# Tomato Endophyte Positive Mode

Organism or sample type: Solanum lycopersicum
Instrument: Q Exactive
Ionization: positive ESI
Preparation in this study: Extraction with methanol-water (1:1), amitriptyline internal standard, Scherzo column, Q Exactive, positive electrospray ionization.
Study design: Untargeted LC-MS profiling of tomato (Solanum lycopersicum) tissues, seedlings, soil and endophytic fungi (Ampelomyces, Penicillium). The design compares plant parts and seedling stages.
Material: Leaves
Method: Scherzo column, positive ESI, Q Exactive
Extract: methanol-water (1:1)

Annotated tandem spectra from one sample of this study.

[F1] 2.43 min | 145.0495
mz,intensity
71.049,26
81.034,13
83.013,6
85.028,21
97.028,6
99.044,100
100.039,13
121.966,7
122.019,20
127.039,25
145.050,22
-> The ion is C6H9O4+.
Assigned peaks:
  m/z 145.050 C6H9O4+ precursor
  m/z 127.039 C6H7O3+ (H2O lost)
  m/z 99.044 C5H7O2+ (CH2O2 lost)
  m/z 97.028 C5H5O2+ (CH4O2 lost)
  m/z 85.028 C4H5O2+ (C2H4O2 lost)
  m/z 83.013 C4H3O2+ (C2H6O2 lost)
  m/z 81.034 C5H5O+ (CH2O2 + H2O lost)
  m/z 71.049 C4H7O+ (C2H2O3 lost)

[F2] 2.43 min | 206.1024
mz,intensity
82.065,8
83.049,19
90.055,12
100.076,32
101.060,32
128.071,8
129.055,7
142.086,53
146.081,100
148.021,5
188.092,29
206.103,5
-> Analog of Alaremycin 2 (CC(=O)NC(C)C(=O)CCC(=O)O); mass difference +18.0106, +H2O. That gives C8H16NO5+. Treat the relationship as a lead only.
Assigned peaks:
  m/z 206.103 C8H16NO5+ precursor
  m/z 188.092 C8H14NO4+ (H2O lost)
  m/z 146.081 C6H12NO3+ (C2H4O2 lost)
  m/z 142.086 C7H12NO2+ (CH2O2 + H2O lost)
  m/z 129.055 C6H9O3+ (C2H7NO2 lost)
  m/z 128.071 C6H10NO2+ (C2H6O3 lost)
  m/z 101.060 C5H9O2+ (C3H7NO3 lost)
  m/z 100.076 C5H10NO+ (C3H6O4 lost)
  m/z 90.055 C3H8NO2+ (C5H8O3 lost)
  m/z 83.049 C5H7O+ (C3H9NO4 lost)
  m/z 82.065 C5H8N+ (C3H8O5 lost)

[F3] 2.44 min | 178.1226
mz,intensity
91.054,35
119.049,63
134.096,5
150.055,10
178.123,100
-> The ion is C11H16NO+.
Assigned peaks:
  m/z 178.123 C11H16NO+ precursor
  m/z 134.096 C9H12N+ (C2H4O lost)
  m/z 119.049 C8H7O+ (C3H9N lost)
  m/z 91.054 C7H7+ (C4H9NO lost)
Candidates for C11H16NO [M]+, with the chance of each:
  0.12 [(E)-2-(4-hydroxyphenyl)ethenyl]-trimethylazanium, C[N+](C)(C)C=Cc1ccc(O)cc1
  0.10 trimethyl(phenacyl)azanium, C[N+](C)(C)CC(=O)c1ccccc1
  0.06 trimethyl-(4-methylbenzoyl)azanium, Cc1ccc(C(=O)[N+](C)(C)C)cc1
  0.05 (2-formylphenyl)methyl-trimethylazanium, C[N+](C)(C)Cc1ccccc1C=O
  0.67 none of these

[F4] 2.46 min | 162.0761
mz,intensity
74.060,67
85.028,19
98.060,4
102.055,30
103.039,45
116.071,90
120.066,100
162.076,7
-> Ion C6H12NO4+, likely [M+H]+ of C6H11NO4; structure open.
Assigned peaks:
  m/z 162.076 C6H12NO4+ precursor
  m/z 120.066 C4H10NO3+ (C2H2O lost)
  m/z 116.071 C5H10NO2+ (CH2O2 lost)
  m/z 103.039 C4H7O3+ (C2H5NO lost)
  m/z 102.055 C4H8NO2+ (C2H4O2 lost)
  m/z 98.060 C5H8NO+ (CH2O2 + H2O lost)
  m/z 85.028 C4H5O2+ (C2H7NO2 lost)
  m/z 74.060 C3H8NO+ (C3H4O3 lost)

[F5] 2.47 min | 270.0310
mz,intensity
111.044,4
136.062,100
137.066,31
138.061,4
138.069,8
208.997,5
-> Unknown.

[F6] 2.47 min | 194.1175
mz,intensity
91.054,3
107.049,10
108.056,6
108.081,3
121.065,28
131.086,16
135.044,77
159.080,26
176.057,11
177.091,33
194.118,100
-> The ion is C11H16NO2+.
Assigned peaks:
  m/z 194.118 C11H16NO2+ precursor
  m/z 177.091 C11H13O2+ (NH3 lost)
  m/z 159.080 C11H11O+ (H2O + NH3 lost)
  m/z 135.044 C8H7O2+ (C3H9N lost)
  m/z 131.086 C10H11+ (CH5NO2 lost)
  m/z 121.065 C8H9O+ (C3H7NO lost)
  m/z 108.081 C7H10N+ (C4H6O2 lost)
  m/z 107.049 C7H7O+ (C4H9NO lost)
  m/z 91.054 C7H7+ (C4H9NO2 lost)

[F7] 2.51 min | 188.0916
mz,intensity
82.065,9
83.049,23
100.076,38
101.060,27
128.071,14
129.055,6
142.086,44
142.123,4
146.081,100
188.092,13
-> Ion C8H14NO4+, likely [M+H]+ of C8H13NO4; structure open.
Assigned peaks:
  m/z 188.092 C8H14NO4+ precursor
  m/z 146.081 C6H12NO3+ (C2H2O lost)
  m/z 142.086 C7H12NO2+ (CH2O2 lost)
  m/z 129.055 C6H9O3+ (C2H5NO lost)
  m/z 128.071 C6H10NO2+ (C2H4O2 lost)
  m/z 101.060 C5H9O2+ (C3H5NO2 lost)
  m/z 100.076 C5H10NO+ (C3H4O3 lost)
  m/z 83.049 C5H7O+ (C3H7NO3 lost)
  m/z 82.065 C5H8N+ (C3H6O4 lost)
Candidates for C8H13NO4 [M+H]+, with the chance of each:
  0.09 5-(acetamidomethyl)oxolane-2-carboxylic acid, CC(=O)NCC1CCC(C(=O)O)O1
  0.04 6-acetamido-2-oxohexanoic acid, CC(=O)NCCCCC(=O)C(=O)O
  0.87 none of these

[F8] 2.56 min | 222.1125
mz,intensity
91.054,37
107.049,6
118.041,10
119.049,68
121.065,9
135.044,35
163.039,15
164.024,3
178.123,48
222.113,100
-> The ion is C12H16NO3+.
Assigned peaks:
  m/z 222.113 C12H16NO3+ precursor
  m/z 178.123 C11H16NO+ (CO2 lost)
  m/z 163.039 C9H7O3+ (C3H9N lost)
  m/z 135.044 C8H7O2+ (C4H9NO lost)
  m/z 121.065 C8H9O+ (C4H7NO2 lost)
  m/z 119.049 C8H7O+ (C4H9NO2 lost)
  m/z 118.041 C8H6O+•
  m/z 107.049 C7H7O+ (C5H9NO2 lost)
  m/z 91.054 C7H7+ (C5H9NO3 lost)

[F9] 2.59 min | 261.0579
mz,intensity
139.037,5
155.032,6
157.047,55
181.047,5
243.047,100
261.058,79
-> Ion C8H14NaO8+, likely [M+Na]+ of C8H14O8; structure open.
Assigned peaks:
  m/z 261.058 C8H14NaO8+ precursor
  m/z 243.047 C8H12NaO7+ (H2O lost)
  m/z 181.047 C7H10NaO4+ (CH4O4 lost)
  m/z 157.047 C5H10NaO4+ (C3H4O4 lost)
  m/z 155.032 C5H8NaO4+ (C3H6O4 lost)
  m/z 139.037 C5H8NaO3+ (C3H6O5 lost)
Candidates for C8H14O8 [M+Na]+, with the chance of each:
  0.29 3-Deoxy-manno-oct-2-ulosonic acid, O=C(O)C1(O)CC(O)C(O)C(C(O)CO)O1
  0.04 O=C(O)C1(O)CC(O)C(C(O)C(O)CO)O1
  0.03 CC(O)C(O)C(O)C(O)C(O)C(=O)C(=O)O (in silico)
  0.64 none of these

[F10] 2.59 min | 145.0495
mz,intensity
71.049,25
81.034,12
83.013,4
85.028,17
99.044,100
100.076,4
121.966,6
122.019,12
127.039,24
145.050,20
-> The ion is C6H9O4+.
Assigned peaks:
  m/z 145.050 C6H9O4+ precursor
  m/z 127.039 C6H7O3+ (H2O lost)
  m/z 99.044 C5H7O2+ (CH2O2 lost)
  m/z 85.028 C4H5O2+ (C2H4O2 lost)
  m/z 83.013 C4H3O2+ (C2H6O2 lost)
  m/z 81.034 C5H5O+ (CH2O2 + H2O lost)
  m/z 71.049 C4H7O+ (C2H2O3 lost)

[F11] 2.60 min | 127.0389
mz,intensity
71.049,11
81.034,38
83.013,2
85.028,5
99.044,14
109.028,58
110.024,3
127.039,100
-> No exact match. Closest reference: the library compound, Cc1cc(O)c(C)o1 ([M+H]+ 113.0597), shifted by +13.9793 (+O -H2). So [M+H]+ of C6H6O3. Likely change: CH2 oxidized to a carbonyl. The link is tentative. May be an in-source fragment of F10.
Assigned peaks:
  m/z 127.039 C6H7O3+ precursor
  m/z 109.028 C6H5O2+ (H2O lost)
  m/z 99.044 C5H7O2+ (CO lost)
  m/z 85.028 C4H5O2+ (C2H2O lost)
  m/z 83.013 C4H3O2+ (C2H4O lost)
  m/z 81.034 C5H5O+ (CH2O2 lost)
  m/z 71.049 C4H7O+ (C2O2 lost)

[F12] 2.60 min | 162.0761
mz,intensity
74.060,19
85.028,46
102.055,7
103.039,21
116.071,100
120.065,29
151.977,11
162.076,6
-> Ion C6H12NO4+, likely [M+H]+ of C6H11NO4; structure open.
Assigned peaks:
  m/z 162.076 C6H12NO4+ precursor
  m/z 120.065 C4H10NO3+ (C2H2O lost)
  m/z 116.071 C5H10NO2+ (CH2O2 lost)
  m/z 103.039 C4H7O3+ (C2H5NO lost)
  m/z 102.055 C4H8NO2+ (C2H4O2 lost)
  m/z 85.028 C4H5O2+ (C2H7NO2 lost)
  m/z 74.060 C3H8NO+ (C3H4O3 lost)

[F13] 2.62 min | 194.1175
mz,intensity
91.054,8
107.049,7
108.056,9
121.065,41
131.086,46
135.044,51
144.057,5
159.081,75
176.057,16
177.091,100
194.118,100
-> The ion is C11H16NO2+. Class: Tetrahydroisoquinolines.
Assigned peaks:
  m/z 194.118 C11H16NO2+ precursor
  m/z 177.091 C11H13O2+ (NH3 lost)
  m/z 159.081 C11H11O+ (H2O + NH3 lost)
  m/z 135.044 C8H7O2+ (C3H9N lost)
  m/z 131.086 C10H11+ (CH5NO2 lost)
  m/z 121.065 C8H9O+ (C3H7NO lost)
  m/z 107.049 C7H7O+ (C4H9NO lost)
  m/z 91.054 C7H7+ (C4H9NO2 lost)

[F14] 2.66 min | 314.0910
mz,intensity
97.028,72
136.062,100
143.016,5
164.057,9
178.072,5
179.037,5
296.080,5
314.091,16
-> [M+H]+ of 5'-Deoxy-5'-(methylsulfinyl)adenosine (C11H15N5O4S); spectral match. CS(=O)CC1OC(n2cnc3c(N)ncnc32)C(O)C1O. Compound class: Nucleosides, nucleotides, and analogues / 5'-deoxyribonucleosides.
Assigned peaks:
  m/z 314.091 C11H16N5O4S+ precursor
  m/z 178.072 C7H8N5O+ (C4H8O3S lost)
  m/z 164.057 C6H6N5O+ (C5H10O3S lost)
  m/z 143.016 C6H7O2S+ (C5H9N5O2 lost)
  m/z 136.062 C5H6N5+ protonated adenine
  m/z 97.028 C5H5O2+

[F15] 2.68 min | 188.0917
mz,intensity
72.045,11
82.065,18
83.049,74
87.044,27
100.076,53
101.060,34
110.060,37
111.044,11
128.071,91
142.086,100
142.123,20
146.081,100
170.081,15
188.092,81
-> The ion is C8H14NO4+.
Assigned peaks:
  m/z 188.092 C8H14NO4+ precursor
  m/z 170.081 C8H12NO3+ (H2O lost)
  m/z 146.081 C6H12NO3+ (C2H2O lost)
  m/z 142.086 C7H12NO2+ (CH2O2 lost)
  m/z 128.071 C6H10NO2+ (C2H4O2 lost)
  m/z 111.044 C6H7O2+ (C2H7NO2 lost)
  m/z 110.060 C6H8NO+ (C2H6O3 lost)
  m/z 101.060 C5H9O2+ (C3H5NO2 lost)
  m/z 100.076 C5H10NO+ (C3H4O3 lost)
  m/z 87.044 C4H7O2+ (C4H7NO2 lost)
  m/z 83.049 C5H7O+ (C3H7NO3 lost)
  m/z 82.065 C5H8N+ (C3H6O4 lost)
  m/z 72.045 C3H6NO+ (C5H8O3 lost)

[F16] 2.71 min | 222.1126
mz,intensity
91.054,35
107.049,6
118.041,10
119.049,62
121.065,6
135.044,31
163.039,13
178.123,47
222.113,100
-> The ion is C12H16NO3+.
Assigned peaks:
  m/z 222.113 C12H16NO3+ precursor
  m/z 178.123 C11H16NO+ (CO2 lost)
  m/z 163.039 C9H7O3+ (C3H9N lost)
  m/z 135.044 C8H7O2+ (C4H9NO lost)
  m/z 121.065 C8H9O+ (C4H7NO2 lost)
  m/z 119.049 C8H7O+ (C4H9NO2 lost)
  m/z 118.041 C8H6O+•
  m/z 107.049 C7H7O+ (C5H9NO2 lost)
  m/z 91.054 C7H7+ (C5H9NO3 lost)

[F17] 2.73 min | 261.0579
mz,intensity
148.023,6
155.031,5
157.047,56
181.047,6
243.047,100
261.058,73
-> Ion C8H14NaO8+, likely [M+Na]+ of C8H14O8; structure open.
Assigned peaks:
  m/z 261.058 C8H14NaO8+ precursor
  m/z 243.047 C8H12NaO7+ (H2O lost)
  m/z 181.047 C7H10NaO4+ (CH4O4 lost)
  m/z 157.047 C5H10NaO4+ (C3H4O4 lost)
  m/z 155.031 C5H8NaO4+ (C3H6O4 lost)
Candidates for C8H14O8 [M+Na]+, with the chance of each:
  0.29 3-Deoxy-manno-oct-2-ulosonic acid, O=C(O)C1(O)CC(O)C(O)C(C(O)CO)O1
  0.04 O=C(O)C1(O)CC(O)C(C(O)C(O)CO)O1
  0.03 CC(O)C(O)C(O)C(O)C(O)C(=O)C(=O)O (in silico)
  0.64 none of these

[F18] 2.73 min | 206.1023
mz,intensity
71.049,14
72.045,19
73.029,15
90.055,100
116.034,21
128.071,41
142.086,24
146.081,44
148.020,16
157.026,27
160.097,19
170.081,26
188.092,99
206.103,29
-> Ion C8H16NO5+, likely [M+H]+ of C8H15NO5; structure open.
Assigned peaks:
  m/z 206.103 C8H16NO5+ precursor
  m/z 188.092 C8H14NO4+ (H2O lost)
  m/z 170.081 C8H12NO3+ (2 H2O lost)
  m/z 160.097 C7H14NO3+ (CH2O2 lost)
  m/z 146.081 C6H12NO3+ (C2H4O2 lost)
  m/z 142.086 C7H12NO2+ (CH2O2 + H2O lost)
  m/z 128.071 C6H10NO2+ (C2H6O3 lost)
  m/z 116.034 C4H6NO3+ (C4H10O2 lost)
  m/z 90.055 C3H8NO2+ (C5H8O3 lost)
  m/z 73.029 C3H5O2+ (C5H11NO3 lost)
  m/z 72.045 C3H6NO+ (C5H10O4 lost)
  m/z 71.049 C4H7O+ (C4H9NO4 lost)
Candidates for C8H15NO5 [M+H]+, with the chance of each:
  0.10 3-[(2,3-dihydroxy-3-methylbutanoyl)amino]propanoic acid, CC(C)(O)C(O)C(=O)NCCC(=O)O
  0.90 none of these

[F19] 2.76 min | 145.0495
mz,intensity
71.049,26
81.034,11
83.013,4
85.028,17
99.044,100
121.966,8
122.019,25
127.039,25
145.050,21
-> The ion is C6H9O4+.
Assigned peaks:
  m/z 145.050 C6H9O4+ precursor
  m/z 127.039 C6H7O3+ (H2O lost)
  m/z 99.044 C5H7O2+ (CH2O2 lost)
  m/z 85.028 C4H5O2+ (C2H4O2 lost)
  m/z 83.013 C4H3O2+ (C2H6O2 lost)
  m/z 81.034 C5H5O+ (CH2O2 + H2O lost)
  m/z 71.049 C4H7O+ (C2H2O3 lost)

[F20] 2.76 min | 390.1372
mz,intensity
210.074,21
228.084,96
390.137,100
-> Ion C14H25NNaO10+, likely [M+Na]+ of C14H25NO10; structure open.
Assigned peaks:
  m/z 390.137 C14H25NNaO10+ precursor
  m/z 228.084 C8H15NNaO5+ (C6H10O5 lost)
  m/z 210.074 C8H13NNaO4+ (C6H12O6 lost)

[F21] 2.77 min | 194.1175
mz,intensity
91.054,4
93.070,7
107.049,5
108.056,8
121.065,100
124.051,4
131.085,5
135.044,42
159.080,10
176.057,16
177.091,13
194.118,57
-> The ion is C11H16NO2+.
Assigned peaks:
  m/z 194.118 C11H16NO2+ precursor
  m/z 177.091 C11H13O2+ (NH3 lost)
  m/z 159.080 C11H11O+ (H2O + NH3 lost)
  m/z 135.044 C8H7O2+ (C3H9N lost)
  m/z 131.085 C10H11+ (CH5NO2 lost)
  m/z 121.065 C8H9O+ (C3H7NO lost)
  m/z 107.049 C7H7O+ (C4H9NO lost)
  m/z 93.070 C7H9+ (C4H7NO2 lost)
  m/z 91.054 C7H7+ (C4H9NO2 lost)

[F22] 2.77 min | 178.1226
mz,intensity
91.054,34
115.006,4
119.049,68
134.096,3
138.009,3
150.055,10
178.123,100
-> The ion is C11H16NO+.
Assigned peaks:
  m/z 178.123 C11H16NO+ precursor
  m/z 134.096 C9H12N+ (C2H4O lost)
  m/z 119.049 C8H7O+ (C3H9N lost)
  m/z 91.054 C7H7+ (C4H9NO lost)
Candidates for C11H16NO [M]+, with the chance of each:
  0.12 [(E)-2-(4-hydroxyphenyl)ethenyl]-trimethylazanium, C[N+](C)(C)C=Cc1ccc(O)cc1
  0.10 trimethyl(phenacyl)azanium, C[N+](C)(C)CC(=O)c1ccccc1
  0.06 trimethyl-(4-methylbenzoyl)azanium, Cc1ccc(C(=O)[N+](C)(C)C)cc1
  0.05 (2-formylphenyl)methyl-trimethylazanium, C[N+](C)(C)Cc1ccccc1C=O
  0.67 none of these

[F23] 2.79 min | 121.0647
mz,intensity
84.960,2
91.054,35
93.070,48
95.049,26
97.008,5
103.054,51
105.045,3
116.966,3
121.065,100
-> The ion is C8H9O+. May be an in-source fragment of F21.
Assigned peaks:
  m/z 121.065 C8H9O+ precursor
  m/z 103.054 C8H7+ (H2O lost)
  m/z 95.049 C6H7O+ (C2H2 lost)
  m/z 93.070 C7H9+ (CO lost)
  m/z 91.054 C7H7+ (CH2O lost)

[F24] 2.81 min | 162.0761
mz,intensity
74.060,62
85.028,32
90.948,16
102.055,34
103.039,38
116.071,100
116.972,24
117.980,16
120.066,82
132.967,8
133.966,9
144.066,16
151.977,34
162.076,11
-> Ion C6H12NO4+, likely [M+H]+ of C6H11NO4; structure open.
Assigned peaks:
  m/z 162.076 C6H12NO4+ precursor
  m/z 144.066 C6H10NO3+ (H2O lost)
  m/z 120.066 C4H10NO3+ (C2H2O lost)
  m/z 116.071 C5H10NO2+ (CH2O2 lost)
  m/z 103.039 C4H7O3+ (C2H5NO lost)
  m/z 102.055 C4H8NO2+ (C2H4O2 lost)
  m/z 85.028 C4H5O2+ (C2H7NO2 lost)
  m/z 74.060 C3H8NO+ (C3H4O3 lost)

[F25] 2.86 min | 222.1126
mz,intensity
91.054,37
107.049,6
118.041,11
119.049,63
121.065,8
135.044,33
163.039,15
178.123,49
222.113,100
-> The ion is C12H16NO3+.
Assigned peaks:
  m/z 222.113 C12H16NO3+ precursor
  m/z 178.123 C11H16NO+ (CO2 lost)
  m/z 163.039 C9H7O3+ (C3H9N lost)
  m/z 135.044 C8H7O2+ (C4H9NO lost)
  m/z 121.065 C8H9O+ (C4H7NO2 lost)
  m/z 119.049 C8H7O+ (C4H9NO2 lost)
  m/z 118.041 C8H6O+•
  m/z 107.049 C7H7O+ (C5H9NO2 lost)
  m/z 91.054 C7H7+ (C5H9NO3 lost)

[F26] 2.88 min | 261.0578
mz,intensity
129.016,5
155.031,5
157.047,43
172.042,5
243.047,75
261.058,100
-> Ion C8H14NaO8+, likely [M+Na]+ of C8H14O8; structure open.
Assigned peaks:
  m/z 261.058 C8H14NaO8+ precursor
  m/z 243.047 C8H12NaO7+ (H2O lost)
  m/z 157.047 C5H10NaO4+ (C3H4O4 lost)
  m/z 155.031 C5H8NaO4+ (C3H6O4 lost)
  m/z 129.016 C3H6NaO4+ (C5H8O4 lost)
Candidates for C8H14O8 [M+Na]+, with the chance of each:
  0.29 3-Deoxy-manno-oct-2-ulosonic acid, O=C(O)C1(O)CC(O)C(O)C(C(O)CO)O1
  0.04 O=C(O)C1(O)CC(O)C(C(O)C(O)CO)O1
  0.03 CC(O)C(O)C(O)C(O)C(O)C(=O)C(=O)O (in silico)
  0.64 none of these

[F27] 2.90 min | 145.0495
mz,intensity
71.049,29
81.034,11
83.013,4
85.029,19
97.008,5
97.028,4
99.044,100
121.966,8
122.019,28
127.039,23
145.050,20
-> The ion is C6H9O4+.
Assigned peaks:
  m/z 145.050 C6H9O4+ precursor
  m/z 127.039 C6H7O3+ (H2O lost)
  m/z 99.044 C5H7O2+ (CH2O2 lost)
  m/z 97.028 C5H5O2+ (CH4O2 lost)
  m/z 85.029 C4H5O2+ (C2H4O2 lost)
  m/z 83.013 C4H3O2+ (C2H6O2 lost)
  m/z 81.034 C5H5O+ (CH2O2 + H2O lost)
  m/z 71.049 C4H7O+ (C2H2O3 lost)

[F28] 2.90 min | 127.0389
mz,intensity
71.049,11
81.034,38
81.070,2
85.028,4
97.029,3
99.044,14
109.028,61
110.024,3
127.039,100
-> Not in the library, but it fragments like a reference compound (Cc1cc(O)c(C)o1) offset by +13.9793 = +O -H2. So [M+H]+ of C6H6O3. Likely change: CH2 oxidized to a carbonyl. The scaffold is a hypothesis. Co-elutes with F27, which gives this ion as a fragment: possibly formed in the source.
Assigned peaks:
  m/z 127.039 C6H7O3+ precursor
  m/z 109.028 C6H5O2+ (H2O lost)
  m/z 99.044 C5H7O2+ (CO lost)
  m/z 85.028 C4H5O2+ (C2H2O lost)
  m/z 81.034 C5H5O+ (CH2O2 lost)
  m/z 71.049 C4H7O+ (C2O2 lost)

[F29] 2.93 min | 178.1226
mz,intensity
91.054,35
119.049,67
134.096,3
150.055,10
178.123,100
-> The ion is C11H16NO+.
Assigned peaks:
  m/z 178.123 C11H16NO+ precursor
  m/z 134.096 C9H12N+ (C2H4O lost)
  m/z 119.049 C8H7O+ (C3H9N lost)
  m/z 91.054 C7H7+ (C4H9NO lost)
Candidates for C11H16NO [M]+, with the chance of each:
  0.12 [(E)-2-(4-hydroxyphenyl)ethenyl]-trimethylazanium, C[N+](C)(C)C=Cc1ccc(O)cc1
  0.10 trimethyl(phenacyl)azanium, C[N+](C)(C)CC(=O)c1ccccc1
  0.06 trimethyl-(4-methylbenzoyl)azanium, Cc1ccc(C(=O)[N+](C)(C)C)cc1
  0.05 (2-formylphenyl)methyl-trimethylazanium, C[N+](C)(C)Cc1ccccc1C=O
  0.67 none of these

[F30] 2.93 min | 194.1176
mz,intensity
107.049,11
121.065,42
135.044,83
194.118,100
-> The ion is C11H16NO2+.
Assigned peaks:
  m/z 194.118 C11H16NO2+ precursor
  m/z 135.044 C8H7O2+ (C3H9N lost)
  m/z 121.065 C8H9O+ (C3H7NO lost)
  m/z 107.049 C7H7O+ (C4H9NO lost)

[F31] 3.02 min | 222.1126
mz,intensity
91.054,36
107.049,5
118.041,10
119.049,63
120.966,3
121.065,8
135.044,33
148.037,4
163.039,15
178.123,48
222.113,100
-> The ion is C12H16NO3+.
Assigned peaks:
  m/z 222.113 C12H16NO3+ precursor
  m/z 178.123 C11H16NO+ (CO2 lost)
  m/z 163.039 C9H7O3+ (C3H9N lost)
  m/z 135.044 C8H7O2+ (C4H9NO lost)
  m/z 121.065 C8H9O+ (C4H7NO2 lost)
  m/z 119.049 C8H7O+ (C4H9NO2 lost)
  m/z 118.041 C8H6O+•
  m/z 107.049 C7H7O+ (C5H9NO2 lost)
  m/z 91.054 C7H7+ (C5H9NO3 lost)

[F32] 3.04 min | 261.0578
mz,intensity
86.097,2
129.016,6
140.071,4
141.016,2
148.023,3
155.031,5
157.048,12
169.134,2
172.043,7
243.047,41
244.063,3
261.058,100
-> The ion is C8H14NaO8+. This ion alone may not settle the call.
Assigned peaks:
  m/z 261.058 C8H14NaO8+ precursor
  m/z 243.047 C8H12NaO7+ (H2O lost)
  m/z 157.048 C5H10NaO4+ (C3H4O4 lost)
  m/z 155.031 C5H8NaO4+ (C3H6O4 lost)
  m/z 141.016 C4H6NaO4+ (C4H8O4 lost)
  m/z 129.016 C3H6NaO4+ (C5H8O4 lost)

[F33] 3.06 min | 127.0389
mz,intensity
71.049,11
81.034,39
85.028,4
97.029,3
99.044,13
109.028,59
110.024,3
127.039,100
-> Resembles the [M+H]+ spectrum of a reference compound (Cc1cc(O)c(C)o1, m/z 113.0597); the precursor differs by +O -H2. So [M+H]+ of C6H6O3. Reads as CH2 oxidized to a carbonyl. The link is tentative.
Assigned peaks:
  m/z 127.039 C6H7O3+ precursor
  m/z 109.028 C6H5O2+ (H2O lost)
  m/z 99.044 C5H7O2+ (CO lost)
  m/z 85.028 C4H5O2+ (C2H2O lost)
  m/z 81.034 C5H5O+ (CH2O2 lost)
  m/z 71.049 C4H7O+ (C2O2 lost)
